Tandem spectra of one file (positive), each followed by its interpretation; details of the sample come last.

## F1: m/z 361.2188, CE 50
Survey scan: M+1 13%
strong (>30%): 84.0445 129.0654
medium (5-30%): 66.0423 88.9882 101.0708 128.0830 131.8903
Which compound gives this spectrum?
Level 4: C14H28N6O5 | [M+H]+. Elutes at 5.8 min.
Peak assignments: 84.0445: C4H6NO+; 101.0708: C4H9N2O+; 129.0654: C5H9N2O2+

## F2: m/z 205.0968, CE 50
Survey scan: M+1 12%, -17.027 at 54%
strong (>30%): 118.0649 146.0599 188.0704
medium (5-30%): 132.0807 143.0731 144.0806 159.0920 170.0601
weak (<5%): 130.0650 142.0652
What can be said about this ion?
Putatively Tryptophan (C11H12N2O2, [M+H]+): NC(Cc1c[nH]c2ccccc12)C(=O)O. Belongs to Organoheterocyclic compounds > Indoles and derivatives. Elutes at 5.8 min.
Peak assignments: 118.0649: C8H8N+ (piece *c1c[nH]c2ccccc12); 130.0650: C9H8N+ indolylmethyl (quinolinium); 132.0807: C9H10N+ (piece *Cc1c[nH]c2ccccc12); 142.0652: C10H8N+ (loss of CH5NO2); 144.0806: C10H10N+ (loss of CH3NO2); 146.0599: C9H8NO+ (loss of C2H5NO); 159.0920: C10H11N2+ tryptophan immonium; 170.0601: C11H8NO+ (loss of H2O + NH3); 188.0704: C11H10NO2+ (loss of NH3)

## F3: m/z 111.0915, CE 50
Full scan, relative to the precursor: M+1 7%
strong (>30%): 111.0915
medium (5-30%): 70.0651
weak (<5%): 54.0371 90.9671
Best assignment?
Composition C6H11N2+; not identified further. Confidence 0.99. Elutes at 5.8 min.
Peak assignments: 70.0651: C4H8N+ (loss of C2H3N); 111.0915: precursor

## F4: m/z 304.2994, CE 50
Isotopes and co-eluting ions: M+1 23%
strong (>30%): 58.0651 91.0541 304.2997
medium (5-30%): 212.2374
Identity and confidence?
Composition C21H38N+; not identified further. Likely class: Benzene and substituted derivatives. Confidence 1.00. Elutes at 5.8 min.
Peak assignments: 58.0651: C3H8N+; 91.0541: C7H7+; 212.2374: C14H30N+ (loss of C7H8); 304.2997: precursor

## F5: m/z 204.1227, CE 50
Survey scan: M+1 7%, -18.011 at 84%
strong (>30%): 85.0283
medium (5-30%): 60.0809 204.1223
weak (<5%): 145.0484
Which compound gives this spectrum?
Composition C9H18NO4+; not identified further. Likely class: Carboxylic acids and derivatives. Confidence 1.00. Elutes at 5.8 min.
Peak assignments: 60.0809: C3H10N+ (loss of C6H8O4); 85.0283: C4H5O2+ (loss of C5H13NO2); 204.1223: precursor

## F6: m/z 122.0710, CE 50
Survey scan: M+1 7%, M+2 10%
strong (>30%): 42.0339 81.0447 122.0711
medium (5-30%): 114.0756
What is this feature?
Composition C6H8N3+; not identified further. Confidence 1.00. Elutes at 5.9 min.
Peak assignments: 42.0339: C2H4N+ (loss of C4H4N2); 81.0447: C4H5N2+ (loss of C2H3N); 122.0711: precursor

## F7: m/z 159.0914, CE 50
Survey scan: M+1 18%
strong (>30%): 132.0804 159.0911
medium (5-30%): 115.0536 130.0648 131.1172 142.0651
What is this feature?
Likely formula C10H10N2 ([M+H]+, ion C10H11N2+). Confidence 0.93. Elutes at 5.9 min.
Peak assignments: 115.0536: C9H7+ (loss of CH4N2); 130.0648: C9H8N+ (loss of CH3N); 132.0804: C9H10N+ (loss of HCN); 142.0651: C10H8N+ (loss of NH3); 159.0911: precursor
Chance of each structure for C10H10N2 [M+H]+: 1,2,3,4-tetrahydropyrrolo[2,3-b]indole, c1ccc2c3c([nH]c2c1)NCC3: 0.25; 1,5-Naphthalenediamine, Nc1cccc2c(N)cccc12: 0.07; none of these: 0.68

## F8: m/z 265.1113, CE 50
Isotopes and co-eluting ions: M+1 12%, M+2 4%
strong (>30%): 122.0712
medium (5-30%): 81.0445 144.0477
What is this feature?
Level 2: Thiamine | C12H17N4OS | [M]+ | Cc1ncc(C[n+]2csc(CCO)c2C)c(=N)[nH]1. Belongs to Diazines. Elutes at 5.9 min.
Peak assignments: 81.0445: C4H5N2+ (loss of C8H12N2OS); 122.0712: C6H8N3+ (piece *Cc1cnc(C)[nH]c1=N); 144.0477: C6H10NOS+ (loss of C6H7N3)

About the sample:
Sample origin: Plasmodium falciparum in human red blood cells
Acquired on: Thermo Orbitrap Exploris 240
Dose: 41 µM
Health: infected
Strain: PfD7-GFP
Time: 12 h
Material: red blood cells
Sample: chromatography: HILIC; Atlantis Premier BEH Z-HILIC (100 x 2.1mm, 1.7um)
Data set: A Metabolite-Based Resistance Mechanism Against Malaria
